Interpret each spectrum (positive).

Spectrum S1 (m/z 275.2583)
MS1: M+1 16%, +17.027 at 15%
57.0703:47[C4H9+] 59.0495:100[C3H7O+] 71.0860:42[C5H11+] 85.1017:37[C6H13+] 100.0763:8 101.0794:5 117.0914:3 158.0817:4 159.0852:5
Result: Ion C16H35O3+, likely [M+H]+ of C16H34O3; structure open. RT = 6.4 min Energy setting: 35.
Chance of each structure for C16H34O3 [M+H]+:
11% 1-(1-decoxypropan-2-yloxy)propan-2-ol, CCCCCCCCCCOCC(C)OCC(C)O
8% CC(C)CCCC(C)CCOCC(C)OCC(C)O (in silico)
81% other

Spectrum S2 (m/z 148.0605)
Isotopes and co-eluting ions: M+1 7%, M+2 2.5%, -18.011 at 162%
56.0498:14[C3H6N+ loss of C2H4O4] 84.0449:100[C4H6NO+ loss of CH2O2 + H2O] 85.0480:7 102.0554:14[C4H8NO2+ loss of CH2O2] 130.0505:14[C5H8NO3+ loss of H2O]
Result: Best structure, with high confidence: glutamic acid, NC(CCC(=O)O)C(=O)O (C5H9NO4, [M+H]+). Class: Carboxylic acids and derivatives. RT = 6.4 min Energy setting: 35.
Chance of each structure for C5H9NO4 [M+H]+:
94% glutamic acid, NC(CCC(=O)O)C(=O)O
6% other

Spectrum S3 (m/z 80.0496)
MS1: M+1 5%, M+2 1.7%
53.0388:6[C4H5+ loss of HCN] 53.0451:2 73.0265:2 80.0499:100[precursor]
Result: The ion is C5H6N+. RT = 6.3 min Energy setting: 35.

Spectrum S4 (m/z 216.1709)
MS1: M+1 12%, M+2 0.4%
62.0605:3 72.0448:3 100.0764:100[C5H10NO+] 216.1715:23[precursor]
Result: The ion is C10H22N3O2+. RT = 6.4 min Energy setting: 35.

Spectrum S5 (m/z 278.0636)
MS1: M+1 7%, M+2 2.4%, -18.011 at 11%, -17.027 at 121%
53.0389:3 57.0703:17[C4H9+] 59.0495:60[C3H7O+] 69.0339:10[C4H5O+] 71.0860:19[C5H11+] 81.0340:11[C5H5O+] 85.0288:12[C4H5O2+] 85.1017:16[C6H13+] 98.9847:100[H4O4P+] 99.0446:9[C5H7O2+] 103.0759:46[C5H11O2+] 109.0289:42[C6H5O2+] 121.0865:9[C5H13O3+] 127.0396:100[C6H7O3+] 207.0060:9[C6H8O6P+ loss of H9NO3] 225.0169:18[C6H10O7P+ loss of 2 H2O + NH3] 243.0275:7[C6H12O8P+ loss of H2O + NH3]
Result: Ion C6H17NO9P+, likely [M+NH4]+ of C6H13O9P; structure open. RT = 6.4 min Energy setting: 35.
Chance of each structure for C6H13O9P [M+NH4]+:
46% Glucose 6-phosphate, O=P(O)(O)OCC1OC(O)C(O)C(O)C1O
54% other

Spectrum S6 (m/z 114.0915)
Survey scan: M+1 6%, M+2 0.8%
55.0182:2[C3H3O+ loss of C3H9N] 55.0544:4[C4H7+ loss of C2H5NO] 67.0546:2[C5H7+ loss of CH5NO] 69.0703:12[C5H9+ loss of CH3NO] 72.0810:2[C4H10N+ loss of C2H2O] 79.0547:16[C6H7+ loss of H2O + NH3] 96.0813:8[C6H10N+ loss of H2O] 97.0652:2[C6H9O+ loss of NH3] 103.0135:1 114.0919:100[precursor]
Result: The ion is C6H12NO+. RT = 6.4 min Energy setting: 35.

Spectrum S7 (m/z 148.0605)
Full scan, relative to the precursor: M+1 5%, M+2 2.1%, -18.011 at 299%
56.0498:12[C3H6N+ loss of C2H4O4] 84.0449:100[C4H6NO+ loss of CH2O2 + H2O] 85.0482:18 102.0554:9[C4H8NO2+ loss of CH2O2] 130.0504:20[C5H8NO3+ loss of H2O] 131.0537:8
Result: C5H9NO4, seen as [M+H]+. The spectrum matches glutamic acid, NC(CCC(=O)O)C(=O)O (MSI level 2). RT = 6.3 min Energy setting: 35.

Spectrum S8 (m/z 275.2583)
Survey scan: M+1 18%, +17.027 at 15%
57.0703:34[C4H9+] 59.0495:100[C3H7O+] 69.0703:3 70.0655:9 71.0859:68[C5H11+] 83.0858:4[C6H11+] 85.1017:56[C6H13+] 117.0913:7[C6H13O2+]
Result: Ion C16H35O3+, likely [M+H]+ of C16H34O3; structure open. RT = 6.3 min Energy setting: 35.
Chance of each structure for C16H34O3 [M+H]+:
11% 1-(1-decoxypropan-2-yloxy)propan-2-ol, CCCCCCCCCCOCC(C)OCC(C)O
8% CC(C)CCCC(C)CCOCC(C)OCC(C)O (in silico)
81% other

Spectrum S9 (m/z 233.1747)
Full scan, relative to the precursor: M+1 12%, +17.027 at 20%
55.0769:6 57.0338:100[C3H5O+] 59.0495:39[C3H7O+] 92.9144:7 157.1224:8[C9H17O2+ loss of C3H8O2]
Result: The ion is C12H25O4+. RT = 6.3 min Energy setting: 35.
Chance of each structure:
6% Tetrapropylene glycol, CC(O)COC(C)COC(C)COC(C)CO as [M+H-H2O]+
4% 3-[3-(3-prop-2-enoxypropoxy)propoxy]propan-1-ol, C=CCOCCCOCCCOCCCO as [M+H]+
3% CC=COC(C)COCC(C)OCC(C)O as [M+H]+ (in silico)
87% other

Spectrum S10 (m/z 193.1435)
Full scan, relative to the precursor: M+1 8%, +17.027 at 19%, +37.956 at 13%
59.0495:100[C3H7O+] 152.9133:4 185.1612:4 185.1704:4 188.8988:4
Result: The ion is C9H21O4+. RT = 6.3 min Energy setting: 35.

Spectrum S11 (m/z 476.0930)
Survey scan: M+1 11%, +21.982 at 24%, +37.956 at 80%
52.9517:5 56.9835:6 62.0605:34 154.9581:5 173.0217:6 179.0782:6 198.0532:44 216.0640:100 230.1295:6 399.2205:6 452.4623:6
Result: Not annotated. RT = 6.4 min Energy setting: 35.

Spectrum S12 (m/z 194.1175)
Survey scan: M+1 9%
58.0654:27[C3H8N+] 59.0494:28[C3H7O+] 63.0860:6 92.8899:6 107.0497:45[C7H7O+ loss of C4H9NO] 124.9983:7 135.0447:100[C8H7O2+ loss of C3H9N] 149.9761:8 149.9944:9 150.0034:12 194.1181:71[precursor]
Result: The ion is C11H16NO2+. RT = 6.4 min Energy setting: 35.
Chance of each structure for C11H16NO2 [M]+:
33% (4-carboxyphenyl)methyl-trimethylazanium, C[N+](C)(C)Cc1ccc(C(=O)O)cc1
67% other

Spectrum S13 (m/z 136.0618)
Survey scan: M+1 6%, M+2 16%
55.0658:4 92.0247:8[C4H2N3+ loss of CH4N2] 96.0932:3 119.0358:23[C5H3N4+ loss of NH3] 136.0624:100[precursor]
Result: The ion is C5H6N5+. RT = 6.3 min Energy setting: 35.

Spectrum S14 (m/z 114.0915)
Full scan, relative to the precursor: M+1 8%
55.0181:2[C3H3O+ loss of C3H9N] 55.0544:5[C4H7+ loss of C2H5NO] 67.0545:2[C5H7+ loss of CH5NO] 68.0497:2[C4H6N+ loss of C2H6O] 69.0703:11[C5H9+ loss of CH3NO] 74.0255:1 79.0546:12[C6H7+ loss of H2O + NH3] 82.0378:2 96.0814:9[C6H10N+ loss of H2O] 97.0652:2[C6H9O+ loss of NH3] 114.0919:100[precursor]
Result: The ion is C6H12NO+. RT = 6.3 min Energy setting: 35.

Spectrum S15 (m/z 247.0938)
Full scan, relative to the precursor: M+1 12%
136.0624:100[C5H6N5+] 247.0948:15[precursor]
Result: The ion is C10H11N6O2+. RT = 6.4 min Energy setting: 35.
Chance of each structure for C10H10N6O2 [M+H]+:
9% Nc1ncnc2c1ncn2C1CCC(=O)NC1=O (in silico)
6% O=C1CCC(C(=O)Nc2ncnc3nc[nH]c23)N1 (in silico)
85% other

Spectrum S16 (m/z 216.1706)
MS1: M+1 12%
72.0448:6[C3H6NO+] 100.0762:100[C5H10NO+] 216.1714:24[precursor]
Result: The ion is C10H22N3O2+. RT = 6.3 min Energy setting: 35.

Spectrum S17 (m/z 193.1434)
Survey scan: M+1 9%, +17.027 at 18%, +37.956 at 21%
59.0495:100[C3H7O+] 129.0971:4 148.8089:4 149.9825:4
Result: The ion is C9H21O4+. RT = 6.3 min Energy setting: 35.

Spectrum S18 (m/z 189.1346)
56.0497:3 70.0656:17[C4H8N+] 84.0448:5[C4H6NO+] 84.0812:100[C5H10N+] 129.1028:30[C6H13N2O+ loss of CH4N2O] 130.0868:16[C6H12NO2+ loss of CH5N3] 147.1133:4[C6H15N2O2+ loss of CH2N2] 149.9663:4 149.9842:5 150.0002:4 189.1342:3[precursor]
Result: The ion is C7H17N4O2+. RT = 6.3 min Energy setting: 35.

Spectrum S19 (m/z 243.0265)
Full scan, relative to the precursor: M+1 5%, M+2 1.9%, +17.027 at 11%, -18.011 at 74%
53.0389:7[C4H5+] 69.0339:19[C4H5O+] 81.0339:18[C5H5O+] 85.0288:14[C4H5O2+] 98.9847:100[H4O4P+] 99.0445:6[C5H7O2+] 109.0290:37[C6H5O2+] 110.0717:4 127.0396:29[C6H7O3+] 181.0925:3 191.2140:3 195.9651:3 219.1092:4
Result: The ion is C6H12O8P+. RT = 6.4 min Energy setting: 35.

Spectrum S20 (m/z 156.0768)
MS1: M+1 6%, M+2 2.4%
56.0498:4[C3H6N+] 82.0531:6 83.0608:21[C4H7N2+ (*Cc1cnc[nH]1)] 93.0452:15[C5H5N2+ loss of CH5NO2] 95.0609:8[C5H7N2+ loss of CH3NO2] 110.0718:100[C5H8N3+ histidine immonium] 156.0774:12[precursor]
Result: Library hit: histidine; C6H9N3O2; [M+H]+; NC(Cc1cnc[nH]1)C(=O)O. RT = 6.4 min Energy setting: 35.

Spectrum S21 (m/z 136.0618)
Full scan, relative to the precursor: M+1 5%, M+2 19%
53.0246:5 94.0403:6[C4H4N3+ loss of CH2N2] 119.0356:19[C5H3N4+ loss of NH3] 134.1422:5 136.0624:100[precursor]
Result: The ion is C5H6N5+. Possibly formed in the source. RT = 6.4 min Energy setting: 35.

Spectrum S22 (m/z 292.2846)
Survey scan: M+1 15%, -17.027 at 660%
57.0338:4 57.0702:46[C4H9+] 59.0495:100[C3H7O+] 69.0702:3 71.0859:49[C5H11+] 83.0859:3 85.1016:44[C6H13+] 117.0916:14[C6H13O2+] 135.1021:5[C6H15O3+] 160.0611:4
Result: Ion C16H38NO3+, likely [M+NH4]+ of C16H34O3; structure open. RT = 6.4 min Energy setting: 35.

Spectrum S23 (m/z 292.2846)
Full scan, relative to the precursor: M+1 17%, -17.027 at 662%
57.0703:44[C4H9+] 59.0495:100[C3H7O+] 60.0446:6 71.0860:48[C5H11+] 85.1017:39[C6H13+] 117.0916:12[C6H13O2+] 135.1019:6[C6H15O3+]
Result: Ion C16H38NO3+, likely [M+NH4]+ of C16H34O3; structure open. RT = 6.3 min Energy setting: 35.

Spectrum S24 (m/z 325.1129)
69.0338:5[C4H5O+] 97.0289:100[C5H5O2+] 112.0510:44 113.0349:6 113.0479:4 113.0543:27 139.0090:3 161.0957:3 211.0161:3 238.2079:3
Result: The ion is C12H21O10+. This ion alone may not settle the call. RT = 6.3 min Energy setting: 35.

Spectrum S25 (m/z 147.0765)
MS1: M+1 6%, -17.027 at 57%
56.0499:10[C3H6N+ loss of C2H5NO3] 64.9276:4 84.0449:100[C4H6NO+ loss of CH5NO2] 130.0505:31[C5H8NO3+ loss of NH3]
Result: The ion is C5H11N2O3+. Possibly formed in the source. RT = 6.4 min Energy setting: 35.

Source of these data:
Source: Vibrio cholerae
Acquired on: Thermo Fusion Orbitrap
Study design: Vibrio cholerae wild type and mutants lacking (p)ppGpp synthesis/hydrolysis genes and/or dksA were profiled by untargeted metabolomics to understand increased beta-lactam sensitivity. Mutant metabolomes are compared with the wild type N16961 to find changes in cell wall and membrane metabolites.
Material: bacterial cells
Method: hilic pos
Strain: N16961 background
This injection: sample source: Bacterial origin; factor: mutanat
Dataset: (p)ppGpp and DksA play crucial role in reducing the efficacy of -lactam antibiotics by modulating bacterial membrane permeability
